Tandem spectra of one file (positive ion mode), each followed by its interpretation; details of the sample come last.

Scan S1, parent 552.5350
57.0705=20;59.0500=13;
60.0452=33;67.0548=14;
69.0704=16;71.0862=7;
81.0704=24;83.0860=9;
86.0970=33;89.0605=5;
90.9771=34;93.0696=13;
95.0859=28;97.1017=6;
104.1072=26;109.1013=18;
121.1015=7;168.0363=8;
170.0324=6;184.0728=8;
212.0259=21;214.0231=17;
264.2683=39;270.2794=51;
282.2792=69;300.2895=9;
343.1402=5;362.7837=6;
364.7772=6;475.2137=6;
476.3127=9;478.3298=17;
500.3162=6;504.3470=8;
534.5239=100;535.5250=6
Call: Lipid: Cer 18:1;O2/17:0 (C35H69NO3, [M+H]+). RT = 3918 s.
Annotated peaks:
- 534.5239 C35H68NO2+ loss of H2O
- 300.2895 C18H38NO2+
- 282.2792 C18H36NO+
- 270.2794 C17H36NO+
- 264.2683 C18H34N+
- 121.1015 C9H13+
- 109.1013 C8H13+
- 97.1017 C7H13+
- 95.0859 C7H11+
- 93.0696 C7H9+
- 83.0860 C6H11+
- 81.0704 C6H9+
- 71.0862 C5H11+
- 69.0704 C5H9+
- 67.0548 C5H7+
- 60.0452 C2H6NO+
- 59.0500 C3H7O+
- 57.0705 C4H9+

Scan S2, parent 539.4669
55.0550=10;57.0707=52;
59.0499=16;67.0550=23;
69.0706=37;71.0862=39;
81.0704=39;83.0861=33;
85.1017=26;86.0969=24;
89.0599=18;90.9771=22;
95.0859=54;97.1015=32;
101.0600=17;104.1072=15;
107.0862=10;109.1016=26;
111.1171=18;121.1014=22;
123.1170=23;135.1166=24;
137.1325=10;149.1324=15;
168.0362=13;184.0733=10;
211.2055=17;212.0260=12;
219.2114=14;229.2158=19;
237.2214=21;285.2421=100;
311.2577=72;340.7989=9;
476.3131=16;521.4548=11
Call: C33H63O5+ fits the precursor and fragments; [M+H]+ of C33H62O5. Structure not assigned. RT = 3939 s.
Annotated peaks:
- 311.2577 C19H35O3+
- 285.2421 C17H33O3+
- 237.2214 C16H29O+
- 229.2158 C14H29O2+
- 219.2114 C16H27+
- 211.2055 C14H27O+
- 184.0733 C9H12O4+•
- 149.1324 C11H17+
- 137.1325 C10H17+
- 135.1166 C10H15+
- 123.1170 C9H15+
- 121.1014 C9H13+
- 111.1171 C8H15+
- 109.1016 C8H13+
- 107.0862 C8H11+
- 101.0600 C5H9O2+
- 97.1015 C7H13+
- 95.0859 C7H11+
- 85.1017 C6H13+
- 83.0861 C6H11+
- 81.0704 C6H9+
- 71.0862 C5H11+
- 69.0706 C5H9+
- 67.0550 C5H7+
- 59.0499 C3H7O+
- 57.0707 C4H9+
- 55.0550 C4H7+

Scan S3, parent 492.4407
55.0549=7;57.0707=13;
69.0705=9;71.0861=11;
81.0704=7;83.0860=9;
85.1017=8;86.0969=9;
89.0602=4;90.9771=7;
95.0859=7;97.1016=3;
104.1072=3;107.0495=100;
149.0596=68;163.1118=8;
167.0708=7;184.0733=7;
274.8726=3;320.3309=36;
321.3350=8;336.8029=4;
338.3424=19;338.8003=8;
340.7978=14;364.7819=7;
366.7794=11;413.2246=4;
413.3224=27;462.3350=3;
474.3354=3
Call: Ion formula C31H58NO3+; adduct and structure open. Likely class: Fatty Acyls. RT = 3801 s.
Annotated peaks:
- 338.3424 C22H44NO+
- 320.3309 C22H42N+
- 167.0708 C9H11O3+
- 163.1118 C11H15O+
- 149.0596 C9H9O2+
- 107.0495 C7H7O+
- 95.0859 C7H11+
- 85.1017 C6H13+
- 83.0860 C6H11+
- 81.0704 C6H9+
- 71.0861 C5H11+
- 69.0705 C5H9+
- 57.0707 C4H9+
- 55.0549 C4H7+

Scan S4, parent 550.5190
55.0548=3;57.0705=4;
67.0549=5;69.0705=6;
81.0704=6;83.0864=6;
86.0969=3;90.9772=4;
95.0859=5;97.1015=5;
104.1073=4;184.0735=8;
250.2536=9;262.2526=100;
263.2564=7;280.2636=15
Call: Ion C35H68NO3+, likely [M+H]+ of C35H67NO3; structure open. Likely class: Fatty Acyls. RT = 3770 s.
Annotated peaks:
- 280.2636 C18H34NO+
- 262.2526 C18H32N+
- 250.2536 C17H32N+
- 104.1073 C5H14NO+
- 97.1015 C7H13+
- 95.0859 C7H11+
- 83.0864 C6H11+
- 81.0704 C6H9+
- 69.0705 C5H9+
- 67.0549 C5H7+

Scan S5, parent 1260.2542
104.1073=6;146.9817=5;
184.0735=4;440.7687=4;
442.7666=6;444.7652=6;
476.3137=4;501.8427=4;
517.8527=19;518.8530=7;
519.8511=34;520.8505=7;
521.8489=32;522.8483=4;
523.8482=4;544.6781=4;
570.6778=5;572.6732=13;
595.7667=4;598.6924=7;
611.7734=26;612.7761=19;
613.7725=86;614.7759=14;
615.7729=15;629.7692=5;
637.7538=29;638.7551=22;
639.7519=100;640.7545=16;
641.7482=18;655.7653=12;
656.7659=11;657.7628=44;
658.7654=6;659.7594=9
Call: Not annotated. RT = 3938 s

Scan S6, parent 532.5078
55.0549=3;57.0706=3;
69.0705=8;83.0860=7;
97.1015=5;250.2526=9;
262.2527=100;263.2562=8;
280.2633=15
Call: Ion C35H66NO2+, likely [M+H-H2O]+ of C35H67NO3; structure open. Likely class: Fatty Acyls. RT = 3756 s.
Annotated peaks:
- 280.2633 C18H34NO+
- 262.2527 C18H32N+
- 250.2526 C17H32N+
- 97.1015 C7H13+
- 83.0860 C6H11+
- 69.0705 C5H9+

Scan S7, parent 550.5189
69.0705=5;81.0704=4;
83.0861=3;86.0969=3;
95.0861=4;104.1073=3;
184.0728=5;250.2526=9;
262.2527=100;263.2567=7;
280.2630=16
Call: Ion C35H68NO3+, likely [M+H]+ of C35H67NO3; structure open. Likely class: Fatty Acyls. RT = 3747 s.
Annotated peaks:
- 262.2527 C18H32N+
- 250.2526 C17H32N+
- 69.0705 C5H9+

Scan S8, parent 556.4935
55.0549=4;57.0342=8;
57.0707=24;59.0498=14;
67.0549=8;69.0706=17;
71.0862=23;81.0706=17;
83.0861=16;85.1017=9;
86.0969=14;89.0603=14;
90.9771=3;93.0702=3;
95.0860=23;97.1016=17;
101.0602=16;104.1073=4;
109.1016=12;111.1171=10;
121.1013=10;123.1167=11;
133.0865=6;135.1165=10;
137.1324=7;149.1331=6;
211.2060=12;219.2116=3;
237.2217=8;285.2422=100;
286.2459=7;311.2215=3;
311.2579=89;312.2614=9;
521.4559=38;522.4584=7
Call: Ion formula C33H66NO5+; adduct and structure open. Likely class: Glycerolipids. RT = 3943 s.
Annotated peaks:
- 521.4559 C33H61O4+ loss of H2O + NH3
- 311.2579 C19H35O3+
- 285.2422 C17H33O3+
- 237.2217 C16H29O+
- 211.2060 C14H27O+
- 149.1331 C11H17+
- 137.1324 C10H17+
- 135.1165 C10H15+
- 123.1167 C9H15+
- 121.1013 C9H13+
- 111.1171 C8H15+
- 109.1016 C8H13+
- 101.0602 C5H9O2+
- 97.1016 C7H13+
- 95.0860 C7H11+
- 85.1017 C6H13+
- 83.0861 C6H11+
- 81.0706 C6H9+
- 71.0862 C5H11+
- 69.0706 C5H9+
- 67.0549 C5H7+
- 59.0498 C3H7O+
- 57.0707 C4H9+
- 57.0342 C3H5O+

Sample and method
Organism or sample type: Bathymodiolus azoricus
Acquired on: Q Exactive
Preparation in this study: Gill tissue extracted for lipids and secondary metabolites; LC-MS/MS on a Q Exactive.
Material: gill tissue
Project: Bathymodiolus comp
Keywords: metabolomics
MassIVE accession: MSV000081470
